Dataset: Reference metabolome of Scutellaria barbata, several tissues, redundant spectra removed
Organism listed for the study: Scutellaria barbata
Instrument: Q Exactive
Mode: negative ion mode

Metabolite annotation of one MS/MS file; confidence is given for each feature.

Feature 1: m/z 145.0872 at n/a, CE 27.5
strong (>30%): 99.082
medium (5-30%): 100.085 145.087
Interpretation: The ion is C7H13O3-. Confidence 1.00.

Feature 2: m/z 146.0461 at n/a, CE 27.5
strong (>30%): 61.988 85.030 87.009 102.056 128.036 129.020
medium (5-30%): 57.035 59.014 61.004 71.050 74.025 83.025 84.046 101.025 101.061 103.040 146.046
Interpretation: The ion is C5H8NO4-. Class: Carboxylic acids and derivatives. Confidence 1.00.

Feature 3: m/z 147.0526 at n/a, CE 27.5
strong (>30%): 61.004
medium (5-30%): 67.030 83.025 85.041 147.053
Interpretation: The ion is C3H7N4O3-. Class: Organonitrogen compounds. Confidence 0.99.
